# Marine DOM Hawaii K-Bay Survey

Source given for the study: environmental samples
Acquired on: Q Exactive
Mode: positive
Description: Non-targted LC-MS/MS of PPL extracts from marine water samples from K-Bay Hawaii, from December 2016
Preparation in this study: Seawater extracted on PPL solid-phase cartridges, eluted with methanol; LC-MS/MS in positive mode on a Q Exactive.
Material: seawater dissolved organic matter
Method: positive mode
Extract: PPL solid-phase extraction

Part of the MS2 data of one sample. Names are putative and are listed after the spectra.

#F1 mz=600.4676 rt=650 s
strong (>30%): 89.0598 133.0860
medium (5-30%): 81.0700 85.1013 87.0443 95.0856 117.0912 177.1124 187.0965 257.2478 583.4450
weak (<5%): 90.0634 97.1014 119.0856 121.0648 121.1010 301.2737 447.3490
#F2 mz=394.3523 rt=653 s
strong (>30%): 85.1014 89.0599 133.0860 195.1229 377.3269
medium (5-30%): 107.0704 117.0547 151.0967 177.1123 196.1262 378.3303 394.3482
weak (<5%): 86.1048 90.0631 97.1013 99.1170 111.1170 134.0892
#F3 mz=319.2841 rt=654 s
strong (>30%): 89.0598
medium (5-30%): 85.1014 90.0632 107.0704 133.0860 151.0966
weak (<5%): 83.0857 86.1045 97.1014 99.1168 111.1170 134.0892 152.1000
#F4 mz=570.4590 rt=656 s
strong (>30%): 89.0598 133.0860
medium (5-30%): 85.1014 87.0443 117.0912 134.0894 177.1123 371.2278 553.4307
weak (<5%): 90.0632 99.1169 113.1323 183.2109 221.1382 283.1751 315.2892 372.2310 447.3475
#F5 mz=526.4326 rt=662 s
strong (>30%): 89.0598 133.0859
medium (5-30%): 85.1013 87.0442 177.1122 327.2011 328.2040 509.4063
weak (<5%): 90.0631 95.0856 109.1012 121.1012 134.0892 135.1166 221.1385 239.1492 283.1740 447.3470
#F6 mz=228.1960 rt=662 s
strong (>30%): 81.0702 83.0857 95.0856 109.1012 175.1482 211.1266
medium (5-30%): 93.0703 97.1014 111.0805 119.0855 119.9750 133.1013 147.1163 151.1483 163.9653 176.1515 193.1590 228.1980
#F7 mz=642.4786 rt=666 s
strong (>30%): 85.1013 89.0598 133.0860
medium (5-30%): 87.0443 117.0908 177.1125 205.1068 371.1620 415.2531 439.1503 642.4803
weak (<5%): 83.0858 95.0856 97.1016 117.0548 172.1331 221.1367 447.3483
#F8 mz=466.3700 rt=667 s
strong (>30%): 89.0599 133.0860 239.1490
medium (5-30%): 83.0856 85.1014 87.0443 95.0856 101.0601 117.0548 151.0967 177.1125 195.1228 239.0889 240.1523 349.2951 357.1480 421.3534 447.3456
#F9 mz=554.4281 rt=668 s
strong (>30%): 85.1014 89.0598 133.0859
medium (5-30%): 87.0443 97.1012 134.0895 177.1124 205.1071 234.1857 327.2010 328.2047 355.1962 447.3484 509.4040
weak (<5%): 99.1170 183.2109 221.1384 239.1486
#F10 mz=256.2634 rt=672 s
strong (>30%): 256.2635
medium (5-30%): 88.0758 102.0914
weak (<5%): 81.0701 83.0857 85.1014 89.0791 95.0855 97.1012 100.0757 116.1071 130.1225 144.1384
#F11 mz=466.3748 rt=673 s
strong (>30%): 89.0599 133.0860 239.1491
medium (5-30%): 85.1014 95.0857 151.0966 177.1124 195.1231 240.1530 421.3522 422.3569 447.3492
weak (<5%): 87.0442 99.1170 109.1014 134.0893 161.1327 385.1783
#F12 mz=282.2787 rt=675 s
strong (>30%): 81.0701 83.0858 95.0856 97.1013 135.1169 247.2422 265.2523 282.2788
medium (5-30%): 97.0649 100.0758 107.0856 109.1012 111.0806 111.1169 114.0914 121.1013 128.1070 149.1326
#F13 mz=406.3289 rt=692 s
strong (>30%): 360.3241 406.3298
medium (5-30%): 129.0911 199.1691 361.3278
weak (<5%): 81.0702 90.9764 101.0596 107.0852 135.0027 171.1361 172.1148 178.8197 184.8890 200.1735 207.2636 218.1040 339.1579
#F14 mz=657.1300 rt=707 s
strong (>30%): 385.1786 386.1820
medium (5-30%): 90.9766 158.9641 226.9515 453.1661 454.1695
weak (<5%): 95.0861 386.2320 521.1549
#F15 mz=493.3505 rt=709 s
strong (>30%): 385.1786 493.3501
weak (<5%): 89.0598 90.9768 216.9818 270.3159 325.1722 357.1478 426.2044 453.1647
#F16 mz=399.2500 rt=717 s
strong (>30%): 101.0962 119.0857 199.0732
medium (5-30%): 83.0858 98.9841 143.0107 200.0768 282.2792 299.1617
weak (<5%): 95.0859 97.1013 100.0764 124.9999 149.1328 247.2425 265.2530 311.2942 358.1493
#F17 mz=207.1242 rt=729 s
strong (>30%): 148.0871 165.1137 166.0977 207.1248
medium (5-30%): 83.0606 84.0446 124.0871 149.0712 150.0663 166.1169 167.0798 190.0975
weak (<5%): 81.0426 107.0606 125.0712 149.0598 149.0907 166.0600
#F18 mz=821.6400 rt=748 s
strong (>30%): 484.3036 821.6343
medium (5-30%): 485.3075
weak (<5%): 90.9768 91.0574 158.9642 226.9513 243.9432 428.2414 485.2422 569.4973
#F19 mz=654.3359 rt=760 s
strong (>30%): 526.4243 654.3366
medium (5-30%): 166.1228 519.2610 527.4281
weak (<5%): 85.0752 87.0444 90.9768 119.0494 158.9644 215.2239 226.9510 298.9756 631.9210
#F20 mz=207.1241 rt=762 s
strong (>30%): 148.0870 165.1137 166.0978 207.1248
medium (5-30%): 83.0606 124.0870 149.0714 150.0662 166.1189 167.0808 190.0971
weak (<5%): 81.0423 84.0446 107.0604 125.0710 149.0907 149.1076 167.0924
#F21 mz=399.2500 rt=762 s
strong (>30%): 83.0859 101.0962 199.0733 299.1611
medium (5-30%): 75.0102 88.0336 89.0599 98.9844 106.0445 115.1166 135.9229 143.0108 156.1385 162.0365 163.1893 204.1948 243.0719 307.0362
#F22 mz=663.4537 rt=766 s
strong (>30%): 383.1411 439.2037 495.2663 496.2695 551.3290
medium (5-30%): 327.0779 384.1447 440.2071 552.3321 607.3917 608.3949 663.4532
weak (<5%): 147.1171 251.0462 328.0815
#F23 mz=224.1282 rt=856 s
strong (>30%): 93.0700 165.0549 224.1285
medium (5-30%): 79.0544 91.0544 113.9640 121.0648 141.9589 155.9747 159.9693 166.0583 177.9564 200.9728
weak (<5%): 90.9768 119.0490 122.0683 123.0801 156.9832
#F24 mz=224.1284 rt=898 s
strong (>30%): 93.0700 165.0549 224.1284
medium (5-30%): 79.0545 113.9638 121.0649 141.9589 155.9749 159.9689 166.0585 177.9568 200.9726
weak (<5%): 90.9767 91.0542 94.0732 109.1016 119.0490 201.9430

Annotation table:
F1 (600.4676): Likely formula C30H62O10 ([M+NH4]+, ion C30H66NO10+). Likely class: Organooxygen compounds. Confidence 0.95.
Chance of each structure for C30H62O10 [M+NH4]+: CCCCCCCCCCOCC(C)OCC(C)OCCOCCOCCOCCOCCOCCOCCO (0.51); Polidocanol, CCCCCCCCCCCCOCCOCCOCCOCCOCCOCCOCCOCCOCCO (0.03); none of these (0.46)
Annotated peaks: 81.0700: C6H9+; 85.1013: C6H13+; 87.0443: C4H7O2+; 89.0598: C4H9O2+; 95.0856: C7H11+; 97.1014: C7H13+; 117.0912: C6H13O2+; 133.0860: C6H13O3+; 177.1124: C8H17O4+; 187.0965: C9H15O4+; 257.2478: C16H33O2+; 583.4450: C30H63O10+
F2 (394.3523): Likely formula C21H44O5 ([M+NH4]+, ion C21H48NO5+). Likely class: Organooxygen compounds. Confidence 0.96.
Chance of each structure for C21H44O5 [M+NH4]+: 2-[2-[2-(2-tridecoxyethoxy)ethoxy]ethoxy]ethanol, CCCCCCCCCCCCCOCCOCCOCCOCCO (0.30); 2-[2-[2-[2-(11-methyldodecoxy)ethoxy]ethoxy]ethoxy]ethanol, CC(C)CCCCCCCCCCOCCOCCOCCOCCO (0.05); none of these (0.65)
Annotated peaks: 85.1014: C6H13+; 107.0704: C4H11O3+; 117.0547: C5H9O3+; 151.0967: C6H15O4+; 195.1229: C8H19O5+; 377.3269: C21H45O5+
F3 (319.2841): Tentative: Triethylene Glycol Monododecyl Ether (C18H38O4, [M+H]+), CCCCCCCCCCCCOCCOCCOCCO, or a close isomer. Chain, branch and double-bond positions are not determined.
Annotated peaks: 85.1014: C6H13+; 97.1014: C7H13+; 99.1168: C7H15+; 107.0704: C4H11O3+; 151.0966: C6H15O4+
F4 (570.4590): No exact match. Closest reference: Polidocanol, CCCCCCCCCCCCOCCOCCOCCOCCOCCOCCOCCOCCOCCO ([M+NH4]+ 600.4681), shifted by -30.0106 (-CH2O). So [M+NH4]+ of C29H60O9. Treat the relationship as a lead only.
Annotated peaks: 85.1014: C6H13+; 87.0443: C4H7O2+; 89.0598: C4H9O2+; 99.1169: C7H15+; 113.1323: C8H17+; 117.0912: C6H13O2+; 133.0860: C6H13O3+; 177.1123: C8H17O4+; 183.2109: C13H27+; 221.1382: C10H21O5+; 283.1751: C12H27O7+; 371.2278: C16H35O9+; 553.4307: C29H61O9+
F5 (526.4326): Likely formula C27H56O8 ([M+NH4]+, ion C27H60NO8+). Likely class: Organooxygen compounds. Confidence 0.96.
Chance of each structure for C27H56O8 [M+NH4]+: CCCCCCCCCCCCCOCCOCCOCCOCCOCCOCCOCCO (0.19); CCCCCCCCCCCC(C)OCCOCCOCCOCCOCCOCCOCCO (in silico) (0.10); none of these (0.71)
Annotated peaks: 85.1013: C6H13+; 87.0442: C4H7O2+; 327.2011: C14H31O8+; 509.4063: C27H57O8+
F6 (228.1960): Composition C13H26NO2+; not identified further. Likely class: Fatty Acyls. Confidence 1.00.
Annotated peaks: 81.0702: C6H9+; 83.0857: C6H11+; 93.0703: C7H9+; 95.0856: C7H11+; 97.1014: C7H13+; 109.1012: C8H13+; 111.0805: C7H11O+; 119.0855: C9H11+; 133.1013: C10H13+; 147.1163: C11H15+; 151.1483: C11H19+; 175.1482: C13H19+; 193.1590: C13H21O+; 228.1980: precursor
F7 (642.4786): Likely formula C32H64O11 ([M+NH4]+, ion C32H68NO11+). Likely class: Carboxylic acids and derivatives. Confidence 0.96.
Annotated peaks: 85.1013: C6H13+; 87.0443: C4H7O2+; 89.0598: C4H9O2+; 95.0856: C7H11+; 117.0908: C6H13O2+; 133.0860: C6H13O3+; 177.1125: C8H17O4+; 205.1068: C9H17O5+; 415.2531: C18H39O10+; 642.4803: precursor
F8 (466.3700): Likely formula C24H48O7 ([M+NH4]+, ion C24H52NO7+). Likely class: Carboxylic acids and derivatives. Confidence 0.91.
Annotated peaks: 83.0856: C6H11+; 85.1014: C6H13+; 87.0443: C4H7O2+; 95.0856: C7H11+; 101.0601: C5H9O2+; 117.0548: C5H9O3+; 151.0967: C6H15O4+; 195.1228: C8H19O5+; 239.1490: C10H23O6+; 349.2951: C19H41O5+; 421.3534: C23H49O6+
F9 (554.4281): Likely formula C28H56O9 ([M+NH4]+, ion C28H60NO9+). Likely class: Carboxylic acids and derivatives. Confidence 0.92.
Chance of each structure for C28H56O9 [M+NH4]+: CCCCCCCCCCCCCOCCOCCOCCOCCOCCOCCOCCOC=O (in silico) (0.14); none of these (0.86)
Annotated peaks: 85.1014: C6H13+; 87.0443: C4H7O2+; 89.0598: C4H9O2+; 97.1012: C7H13+; 99.1170: C7H15+; 133.0859: C6H13O3+; 177.1124: C8H17O4+; 183.2109: C13H27+; 205.1071: C9H17O5+; 221.1384: C10H21O5+; 234.1857: C15H24NO+; 239.1486: C10H23O6+; 327.2010: C14H31O8+; 355.1962: C15H31O9+; 509.4040: C27H57O8+
F10 (256.2634): Tentative: Palmitamide (C16H33NO, [M+H]+), CCCCCCCCCCCCCCCC(N)=O, or a close isomer. Lipid shorthand: FA 16:0 amide. Chain, branch and double-bond positions are not determined. Belongs to Lipids and lipid-like molecules / Fatty Acyls.
Annotated peaks: 81.0701: C6H9+; 83.0857: C6H11+; 85.1014: C6H13+; 88.0758: C4H10NO+; 95.0855: C7H11+; 97.1012: C7H13+; 100.0757: C5H10NO+; 102.0914: C5H12NO+; 116.1071: C6H14NO+; 130.1225: C7H16NO+; 144.1384: C8H18NO+; 256.2635: precursor
F11 (466.3748): Likely formula C24H48O7 ([M+NH4]+, ion C24H52NO7+). Likely class: Carboxylic acids and derivatives.
Annotated peaks: 85.1014: C6H13+; 87.0442: C4H7O2+; 95.0857: C7H11+; 109.1014: C8H13+; 151.0966: C6H15O4+; 161.1327: C12H17+; 195.1231: C8H19O5+; 239.1491: C10H23O6+; 421.3522: C23H49O6+
F12 (282.2787): Composition C18H36NO+; not identified further. Likely class: Fatty Acyls. Possibly formed in the source.
Annotated peaks: 81.0701: C6H9+; 83.0858: C6H11+; 95.0856: C7H11+; 97.0649: C6H9O+; 97.1013: C7H13+; 100.0758: C5H10NO+; 107.0856: C8H11+; 109.1012: C8H13+; 111.0806: C7H11O+; 111.1169: C8H15+; 114.0914: C6H12NO+; 121.1013: C9H13+; 128.1070: C7H14NO+; 135.1169: C10H15+; 149.1326: C11H17+; 247.2422: C18H31+; 265.2523: C18H33O+; 282.2788: precursor
F13 (406.3289): Likely formula C23H45NO3 ([M+Na]+, ion C23H45NNaO3+). This ion alone may not settle the call.
Annotated peaks: 129.0911: C7H13O2+; 199.1691: C12H23O2+; 360.3241: C22H43NNaO+; 406.3298: precursor
F14 (657.1300): Not annotated.
F15 (493.3505): Unknown.
F16 (399.2500): Tentative: Tri(butoxyethyl)phosphate (C18H39O7P, [M+H]+), CCCCOCCOP(=O)(OCCOCCCC)OCCOCCCC, or a close isomer. Class: Organic acids and derivatives > Organic phosphoric acids and derivatives.
Annotated peaks: 83.0858: C6H11+; 98.9841: H4O4P+; 101.0962: C6H13O+; 124.9999: C2H6O4P+; 143.0107: C2H8O5P+; 199.0732: C6H16O5P+; 299.1617: C12H28O6P+
F17 (207.1242): Composition C10H15N4O+; not identified further.
Annotated peaks: 83.0606: C4H7N2+; 84.0446: C4H6NO+; 124.0871: C6H10N3+; 148.0871: C8H10N3+; 149.0712: C8H9N2O+; 150.0663: C7H8N3O+; 165.1137: C8H13N4+; 166.0977: C8H12N3O+; 190.0975: C10H12N3O+; 207.1248: precursor
F18 (821.6400): No annotation.
F19 (654.3359): No annotation.
F20 (207.1241): Composition C10H15N4O+; not identified further. Confidence 1.00.
Annotated peaks: 83.0606: C4H7N2+; 107.0604: C6H7N2+; 124.0870: C6H10N3+; 125.0710: C6H9N2O+; 148.0870: C8H10N3+; 149.0714: C8H9N2O+; 150.0662: C7H8N3O+; 165.1137: C8H13N4+; 166.0978: C8H12N3O+; 190.0971: C10H12N3O+; 207.1248: precursor
F21 (399.2500): C18H39O7P, seen as [M+H]+; assigned to Tri(butoxyethyl)phosphate, CCCCOCCOP(=O)(OCCOCCCC)OCCOCCCC. Likely class: Organic phosphoric acids and derivatives. Confidence 0.92.
Chance of each structure for C18H39O7P [M+H]+: Tri(butoxyethyl)phosphate, CCCCOCCOP(=O)(OCCOCCCC)OCCOCCCC (0.92); none of these (0.08)
Annotated peaks: 83.0859: C6H11+; 89.0599: C4H9O2+; 98.9844: H4O4P+; 101.0962: C6H13O+; 143.0108: C2H8O5P+; 199.0733: C6H16O5P+; 299.1611: C12H28O6P+
F22 (663.4537): Neutral formula C42H63O4P ([M+H]+); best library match Tris(2,4-di-tert-butylphenyl)phosphate, SMILES CC(C)(C)c1ccc(OP(=O)(Oc2ccc(C(C)(C)C)cc2C(C)(C)C)Oc2ccc(C(C)(C)C)cc2C(C)(C)C)c(C(C)(C)C)c1. Stereochemistry is not determined. Belongs to Organic phosphoric acids and derivatives.
Annotated peaks: 327.0779: C18H16O4P+; 383.1411: C22H24O4P+; 439.2037: C26H32O4P+; 495.2663: C30H40O4P+; 551.3290: C34H48O4P+; 607.3917: C38H56O4P+; 663.4532: precursor
F23 (224.1282): Composition C12H18NO3+; not identified further. Confidence 1.00.
Annotated peaks: 79.0544: C6H7+; 91.0544: C7H7+; 93.0700: C7H9+; 119.0490: C8H7O+; 121.0648: C8H9O+; 123.0801: C8H11O+; 165.0549: C9H9O3+; 224.1285: precursor
F24 (224.1284): Composition C12H18NO3+; not identified further.
Annotated peaks: 79.0545: C6H7+; 91.0542: C7H7+; 93.0700: C7H9+; 109.1016: C8H13+; 119.0490: C8H7O+; 121.0649: C8H9O+; 165.0549: C9H9O3+; 224.1284: precursor
